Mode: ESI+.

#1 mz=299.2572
+++ (15-50%): m/z 299.257 [C18H35O3+ (precursor)], 111.117 [C8H15+], 263.237 [C18H31O+], 85.101 [C6H13+], 245.226 [C18H29+]
++++ (50-100%): m/z 83.086 [C6H11+], 97.101 [C7H13+], 95.085 [C7H11+], 109.101 [C8H13+], 81.070 [C6H9+]
Ion formula C18H35O3+; adduct and structure open. Estimated probability 1.00. Eluted at 326 s.

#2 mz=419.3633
++ (4-15%): m/z 116.848
+++ (15-50%): m/z 131.085 [C10H11+], 117.070 [C9H9+], 401.354 [C26H45N2O+]
++++ (50-100%): m/z 384.326 [C26H42NO+], 105.070 [C8H9+]
Ion C26H47N2O2+, likely [M+H]+ of C26H46N2O2; structure open. Estimated probability 0.83. Eluted at 287 s.

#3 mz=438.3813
+ (0-4%): m/z 95.085
++ (4-15%): m/z 227.201 [C14H27O2+], 421.356 [C23H49O6+], 85.101 [C6H13+], 177.112, 195.123 [C8H19O5+], 151.097 [C6H15O4+]
++++ (50-100%): m/z 89.060, 133.086, 239.149 [C10H23O6+]
Ion C23H52NO6+, likely [M+NH4]+ of C23H48O6; structure open. Estimated probability 0.94. Eluted at 335 s.
Possible structures for C23H48O6 [M+NH4]+ (probability): 2-[2-[2-[2-(2-tridecoxyethoxy)ethoxy]ethoxy]ethoxy]ethanol, CCCCCCCCCCCCCOCCOCCOCCOCCOCCO 45%; none of these 55%

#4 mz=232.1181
+ (0-4%): m/z 101.060, 130.087, 174.128, 88.076
++ (4-15%): m/z 158.081 [C7H12NO3+]
+++ (15-50%): m/z 172.097 [C8H14NO3+]
++++ (50-100%): m/z 87.044 [C4H7O2+]
Ion C10H18NO5+, likely [M+H]+ of C10H17NO5; structure open. Likely class: Carboxylic acids and derivatives. Estimated probability 0.98. Eluted at 241 s.
Possible structures for C10H17NO5 [M+H]+ (probability): 2-[acetyl(2-acetyloxyethyl)amino]ethyl acetate, CC(=O)OCCN(CCOC(C)=O)C(C)=O 51%; none of these 49%

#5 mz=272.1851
+ (0-4%): m/z 149.133, 151.148, 139.075, 220.905
++ (4-15%): m/z 102.055, 109.101 [C8H13+], 137.096 [C9H13O+]
+++ (15-50%): m/z 255.159 [C14H23O4+], 90.055
++++ (50-100%): m/z 195.138 [C12H19O2+]
Ion formula C14H26NO4+; adduct and structure open. Estimated probability 1.00. Eluted at 249 s.

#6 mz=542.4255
+ (0-4%): m/z 155.179 [C11H23+], 87.044 [C4H7O2+], 99.117 [C7H15+]
++ (4-15%): m/z 525.400 [C27H57O9+], 371.227 [C16H35O9+], 243.231 [C15H31O2+]
+++ (15-50%): m/z 177.112 [C8H17O4+], 85.101 [C6H13+]
++++ (50-100%): m/z 89.060 [C4H9O2+], 133.086 [C6H13O3+]
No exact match. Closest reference: Polidocanol, CCCCCCCCCCCCOCCOCCOCCOCCOCCOCCOCCOCCOCCO ([M+NH4]+ 600.4681), shifted by -58.0419 (-C3H6O). Ion C27H60NO9+, neutral C27H56O9. The link is tentative. Eluted at 320 s.

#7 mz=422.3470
++ (4-15%): m/z 177.112, 151.096 [C6H15O4+], 87.044 [C4H7O2+], 223.117 [C9H19O6+]
+++ (15-50%): m/z 133.086, 377.329 [C21H45O5+], 85.101 [C6H13+], 255.231
++++ (50-100%): m/z 89.060, 195.123 [C8H19O5+]
Ion C22H48NO6+, likely [M+NH4]+ of C22H44O6; structure open. Likely class: Carboxylic acids and derivatives. Estimated probability 0.92. Eluted at 344 s.
Possible structures for C22H44O6 [M+NH4]+ (probability): CCCCCCCCCCCCCOCCOCCOCCOCCOC=O (in silico) 12%; none of these 88%

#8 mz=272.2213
+ (0-4%): m/z 166.090, 78.922, 262.708, 255.196, 95.086
++ (4-15%): m/z 237.187 [C15H25O2+], 227.176, 123.117 [C9H15+]
+++ (15-50%): m/z 102.055 [C4H8NO2+]
++++ (50-100%): m/z 90.055 [C3H8NO2+]
Ion formula C15H30NO3+; adduct and structure open. Likely class: Carboxylic acids and derivatives. Estimated probability 1.00. Eluted at 301 s.

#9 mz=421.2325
+ (0-4%): m/z 341.266 [C18H38NaO4+], 80.948, 283.151
++ (4-15%): m/z 221.055 [C6H15NaO5P+], 177.089, 203.044 [C6H13NaO4P+], 207.099
+++ (15-50%): m/z 146.982 [C2H5NaO4P+], 321.143 [C12H27NaO6P+]
++++ (50-100%): m/z 421.231 [C18H39NaO7P+ (precursor)]
Ion C18H39NaO7P+, likely [M+Na]+ of C18H39O7P; structure open. Likely class: Organic phosphoric acids and derivatives. Estimated probability 0.97. Eluted at 317 s.
Possible structures for C18H39O7P [M+Na]+ (probability): Tri(butoxyethyl)phosphate, CCCCOCCOP(=O)(OCCOCCCC)OCCOCCCC 17%; none of these 83%

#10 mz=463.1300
++ (4-15%): m/z 285.010, 283.030, 297.081 [C20H10FN2+], 281.051
+++ (15-50%): m/z 167.055, 355.070, 91.057 [C4H11S+]
++++ (50-100%): m/z 299.061, 223.064, 225.043
Ion formula C23H22F3N2O3S+; adduct and structure open. Estimated probability 0.99. Eluted at 333 s.

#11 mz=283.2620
++ (4-15%): m/z 107.085 [C8H11+], 123.117 [C9H15+]
+++ (15-50%): m/z 95.086 [C7H11+], 109.101 [C8H13+], 81.070 [C6H9+], 177.089, 83.086 [C6H11+], 97.101 [C7H13+], 135.117 [C10H15+]
++++ (50-100%): m/z 283.262 [C18H35O2+ (precursor)]
Tentative: FA 18:1 (C18H34O2, [M+H]+). Eluted at 334 s.

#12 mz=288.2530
+ (0-4%): m/z 95.086 [C7H11+], 135.081, 109.101 [C8H13+], 270.244 [C16H32NO2+]
+++ (15-50%): m/z 288.254 [C16H34NO3+ (precursor)]
++++ (50-100%): m/z 88.076 [C4H10NO+], 106.086 [C4H12NO2+], 227.201 [C14H27O2+]
Lauryl diethanolamide, C16H33NO3, [M+H]+, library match (level 2). SMILES C(C)CCCCCCCCCC(=O)N(CCO)CCO Chain, branch and double-bond positions are not determined. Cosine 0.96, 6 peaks. Eluted at 343 s.

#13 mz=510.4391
++ (4-15%): m/z 177.112, 385.293, 255.232 [C16H31O2+], 97.101 [C7H13+], 83.085 [C6H11+]
+++ (15-50%): m/z 133.086, 283.173 [C12H27O7+], 85.101 [C6H13+], 493.408 [C27H57O7+]
++++ (50-100%): m/z 89.060
Ion C27H60NO7+, likely [M+NH4]+ of C27H56O7; structure open. Likely class: Organooxygen compounds. Estimated probability 0.96. Eluted at 348 s.
Possible structures for C27H56O7 [M+NH4]+ (probability): CCCCCCCCCCCCCCCOCCOCCOCCOCCOCCOCCO 50%; none of these 50%

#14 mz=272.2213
+ (0-4%): m/z 230.140, 85.101 [C6H13+], 162.998, 81.070, 240.232, 100.850, 237.184 [C15H25O2+]
++ (4-15%): m/z 241.236, 95.086 [C7H11+]
++++ (50-100%): m/z 90.055 [C3H8NO2+]
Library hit: CCCCCCCCCCCC(=O)NC(C)C(=O)O; C15H29NO3; [M+H]+. Branching and double-bond position are not determined by this spectrum. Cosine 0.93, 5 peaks. Eluted at 368 s.

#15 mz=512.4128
++ (4-15%): m/z 495.391 [C26H55O8+], 227.201 [C14H27O2+], 85.101 [C6H13+], 177.113 [C8H17O4+], 431.388, 173.898, 239.899, 242.952
+++ (15-50%): m/z 133.086 [C6H13O3+]
++++ (50-100%): m/z 89.060 [C4H9O2+]
Ion C26H58NO8+, likely [M+NH4]+ of C26H54O8; structure open. Likely class: Organooxygen compounds. Estimated probability 0.90. Eluted at 356 s.
Possible structures for C26H54O8 [M+NH4]+ (probability): Dodecylheptaglycol, CCCCCCCCCCCCOCCOCCOCCOCCOCCOCCOCCO 30%; CCCCCCCCCCC(C)OCCOCCOCCOCCOCCOCCOCCO (in silico) 5%; none of these 65%

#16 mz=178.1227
+ (0-4%): m/z 88.021, 94.065 [C6H8N+]
++ (4-15%): m/z 91.054 [C7H7+]
+++ (15-50%): m/z 119.049 [C8H7O+], 122.060 [C7H8NO+]
++++ (50-100%): m/z 178.123 [C11H16NO+ (precursor)]
Ion C11H16NO+, likely [M+H]+ of C11H15NO; structure open. Estimated probability 0.93. Eluted at 250 s.

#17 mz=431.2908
+ (0-4%): m/z 173.095 [C12H13O+], 325.036, 197.216, 166.790
++ (4-15%): m/z 84.081 [C5H10N+]
+++ (15-50%): m/z 102.091 [C5H12NO+]
++++ (50-100%): m/z 431.291 [C25H39N2O4+ (precursor)]
Ion C25H39N2O4+, likely [M+H]+ of C25H38N2O4; structure open. Likely class: Benzene and substituted derivatives. Estimated probability 0.98. Eluted at 154 s.
Possible structures for C25H38N2O4 [M+H]+ (probability): CN(C)CC(O)COc1ccc(C(C)(C)c2ccc(OCC(O)CN(C)C)cc2)cc1 45%; CCNCC(O)COc1ccc(C(C)(C)c2ccc(OCC(O)CNCC)cc2)cc1 (in silico) 5%; none of these 50%

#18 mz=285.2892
+ (0-4%): m/z 95.086, 86.096, 183.175, 109.101
++++ (50-100%): m/z 240.232 [C15H30NO+], 285.289 [C17H37N2O+ (precursor)]
N-[3-(Dimethylamino)propyl]dodecanamide, CCCCCCCCCCCC(=O)NCCCN(C)C or a close isomer (C17H36N2O, [M+H]+). Likely class: Fatty Acyls. Estimated probability 0.93. Eluted at 341 s.
Possible structures for C17H36N2O [M+H]+ (probability): N-[3-(Dimethylamino)propyl]dodecanamide, CCCCCCCCCCCC(=O)NCCCN(C)C 44%; none of these 56%

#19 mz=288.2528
+ (0-4%): m/z 85.101 [C6H13+], 95.085 [C7H11+], 270.243 [C16H32NO2+]
+++ (15-50%): m/z 288.253 [C16H34NO3+ (precursor)]
++++ (50-100%): m/z 88.076 [C4H10NO+], 106.086 [C4H12NO2+], 227.201 [C14H27O2+]
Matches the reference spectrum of Lauryl diethanolamide. Formula C16H33NO3, ion [M+H]+, structure N(CCO)(CCO)C(=O)CCCCCCCCCCC. Chain, branch and double-bond positions are not determined. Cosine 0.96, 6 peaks. Eluted at 373 s.

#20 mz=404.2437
++ (4-15%): m/z 135.080 [C9H11O+], 173.096 [C12H13O+], 84.081 [C5H10N+], 209.118 [C12H17O3+]
+++ (15-50%): m/z 102.091 [C5H12NO+]
++++ (50-100%): m/z 404.243 [C23H34NO5+ (precursor)]
Ion C23H34NO5+, likely [M+H]+ of C23H33NO5; structure open. Estimated probability 0.98. Eluted at 180 s.
Possible structures for C23H33NO5 [M+H]+ (probability): CN(C)CC(O)COc1ccc(C(C)(C)c2ccc(OCC(O)CO)cc2)cc1 (in silico) 10%; CCNCC(O)COc1ccc(C(C)(C)c2ccc(OCC(O)CO)cc2)cc1 (in silico) 9%; none of these 81%

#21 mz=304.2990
+ (0-4%): m/z 80.050
+++ (15-50%): m/z 91.054 [C7H7+], 212.237 [C14H30N+]
++++ (50-100%): m/z 304.299 [C21H38N+ (precursor)]
Ion formula C21H38N+; adduct and structure open. Likely class: Benzene and substituted derivatives. Estimated probability 1.00. Eluted at 306 s.

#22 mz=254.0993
++ (4-15%): m/z 254.099 [C10H17NNaO5+ (precursor)], 151.835, 247.164, 222.112
++++ (50-100%): m/z 172.097 [C8H14NO3+], 87.044 [C4H7O2+]
Ion C10H17NNaO5+, likely [M+Na]+ of C10H17NO5; structure open. Likely class: Carboxylic acids and derivatives. This ion alone may not settle the call. Estimated probability 0.91. Eluted at 134 s.

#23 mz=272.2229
+ (0-4%): m/z 95.086 [C7H11+], 254.249, 162.997, 237.185 [C15H25O2+], 265.195, 85.101 [C6H13+], 137.118, 267.317
++ (4-15%): m/z 241.236
++++ (50-100%): m/z 90.055 [C3H8NO2+]
Level 2: C15H29NO3 | [M+H]+ | CCCCCCCCCCCC(=O)NC(C)C(=O)O Chain isomers are possible. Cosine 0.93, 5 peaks. Eluted at 391 s.

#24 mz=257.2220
+ (0-4%): m/z 165.088, 80.968
+++ (15-50%): m/z 140.068, 141.138 [C8H17N2+], 159.149 [C8H19N2O+]
++++ (50-100%): m/z 142.122 [C8H16NO+]
Ion C14H29N2O2+, likely [M+H]+ of C14H28N2O2; structure open. Estimated probability 0.98. Eluted at 229 s.
Possible structures for C14H28N2O2 [M+H]+ (probability): N-[2-(hexanoylamino)ethyl]hexanamide, CCCCCC(=O)NCCNC(=O)CCCCC 48%; none of these 52%

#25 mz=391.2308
+ (0-4%): m/z 253.140, 255.059, 188.091
++ (4-15%): m/z 149.023 [C8H5O3+], 87.044 [C4H7O2+]
+++ (15-50%): m/z 207.099, 283.150
++++ (50-100%): m/z 391.232 [C15H31N6O6+ (precursor)], 177.088
Hexa(methoxymethyl)melamine, COCN(COC)c1nc(N(COC)COC)nc(N(COC)COC)n1; C15H30N6O6, [M+H]+. No standard was run. Likely class: Organonitrogen compounds. Estimated probability 0.92. Eluted at 403 s.
Possible structures for C15H30N6O6 [M+H]+ (probability): Hexa(methoxymethyl)melamine, COCN(COC)c1nc(N(COC)COC)nc(N(COC)COC)n1 92%; none of these 8%

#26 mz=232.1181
+ (0-4%): m/z 86.060, 130.086, 106.086, 101.060
++ (4-15%): m/z 88.076 [C4H10NO+], 171.138, 158.081 [C7H12NO3+]
++++ (50-100%): m/z 87.044 [C4H7O2+], 172.097 [C8H14NO3+]
Ion C10H18NO5+, likely [M+H]+ of C10H17NO5; structure open. Likely class: Carboxylic acids and derivatives. Estimated probability 0.97. Eluted at 358 s.
Possible structures for C10H17NO5 [M+H]+ (probability): 2-[acetyl(2-acetyloxyethyl)amino]ethyl acetate, CC(=O)OCCN(CCOC(C)=O)C(C)=O 32%; none of these 68%

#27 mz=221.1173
++ (4-15%): m/z 90.977, 221.117 [C13H17O3+ (precursor)], 116.015
+++ (15-50%): m/z 165.055 [C9H9O3+], 203.107 [C13H15O2+]
++++ (50-100%): m/z 147.044 [C9H7O2+]
Ion formula C13H17O3+; adduct and structure open. Likely class: Cinnamic acids and derivatives. Estimated probability 1.00. Eluted at 304 s.

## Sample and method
Mass spectrometer: Q-Exactive
Sample: run type: blank
Title: Corn Time Laps II
Accession: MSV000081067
